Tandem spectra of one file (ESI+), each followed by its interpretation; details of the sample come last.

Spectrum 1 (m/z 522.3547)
86.093 [8] 121.106 [7] 124.998 [8] 184.075 [100] 185.077 [19] 223.137 [8] 251.160 [7] 339.299 [13] 356.182 [7] [C14H31NO7P+ (loss of C12H22)] 361.011 [7] 389.149 [8] 413.137 [7] 483.337 [9] 485.297 [9]
What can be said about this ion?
Ion formula C26H53NO7P+; adduct and structure open. Likely class: Glycerophospholipids. RT = 6.8 min

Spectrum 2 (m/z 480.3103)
86.062 [12] 93.072 [12] 98.986 [11] 121.103 [13] 155.013 [17] 160.077 [12] [C10H10NO+] 198.059 [12] 211.100 [12] 226.894 [12] 308.155 [21] 308.294 [38] [C20H38NO+ (loss of C3H9O6P)] 339.290 [100] [C21H39O3+ (loss of C2H8NO4P)] 340.295 [20] 341.303 [14] [C21H41O3+ (loss of C2H6NO4P)]
Annotation?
Tentative composition C23H47NO7P+. RT = 6.9 min

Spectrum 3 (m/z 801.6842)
165.070 [8] [C13H9+] 184.074 [100] [C5H15NO4P+] 184.122 [11] 185.079 [16] 186.090 [8] 351.236 [8] 378.239 [8] [C18H37NO5P+] 395.164 [8] 413.271 [10] 497.263 [7] 513.296 [9] 659.605 [8] 660.608 [10] 661.610 [38]
Identity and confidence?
[M+H]+ of SM 41:1;O2, C46H93N2O6P (rule-based lipid annotation). Only the total of carbons and double bonds is known. RT = 8.2 min

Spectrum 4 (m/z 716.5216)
116.086 [10] 160.820 [10] 184.073 [22] [C5H15NO4P+] 196.986 [9] 210.211 [9] 214.126 [9] 263.237 [13] [C18H31O+] 311.254 [8] 351.072 [9] 573.488 [11] [C37H65O4+ (loss of C2H10NO4P)] 575.504 [100] [C37H67O4+ (loss of C2H8NO4P)] 576.512 [31] [C33H71NO4P+ (loss of C6H4O4)] 577.521 [15] [C37H69O4+ (loss of C2H6NO4P)] 578.519 [8]
What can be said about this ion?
Ion formula C39H75NO8P+; adduct and structure open. RT = 8.5 min

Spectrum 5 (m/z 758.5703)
125.000 [15] [C2H6O4P+] 139.089 [13] 176.035 [25] [C9H6NO3+] 184.073 [100] [C5H15NO4P+] 201.128 [17] [C14H17O+] 230.118 [19] [C14H16NO2+] 247.077 [21] [C17H11O2+] 264.099 [13] [C10H19NO5P+] 298.105 [14] 325.179 [14] 385.212 [14] [C20H34O5P+] 387.441 [13] 397.245 [14] 639.252 [14]
Identity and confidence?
phosphatidylcholine; PC 34:2; C42H80NO8P; [M+H]+. Only the total of carbons and double bonds is known. RT = 13.5 min

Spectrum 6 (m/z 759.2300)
126.055 [11] [C6H8NO2+] 138.055 [53] [C7H8NO2+] 144.069 [22] 168.066 [33] [C8H10NO3+] 186.077 [77] [C8H12NO4+] 187.079 [13] 204.089 [46] 214.070 [24] [C9H12NO5+] 232.081 [19] [C9H14NO6+] 246.096 [15] [C10H16NO6+] 362.110 [100] [C14H20NO10+] 363.112 [41] 380.118 [34] [C14H22NO11+] 622.030 [20]
Which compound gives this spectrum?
Ion formula C28H43N2O22+; adduct and structure open. Likely class: Organooxygen compounds. RT = 0.4 min

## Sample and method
Study organism: Homo sapiens
MS platform: maXis
Preparation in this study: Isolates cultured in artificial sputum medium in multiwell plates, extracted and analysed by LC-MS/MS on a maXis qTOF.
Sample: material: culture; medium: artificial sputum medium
Study: CF Strains ASM Media
Tags: Cystic Fibrosis, isolates, pathogen
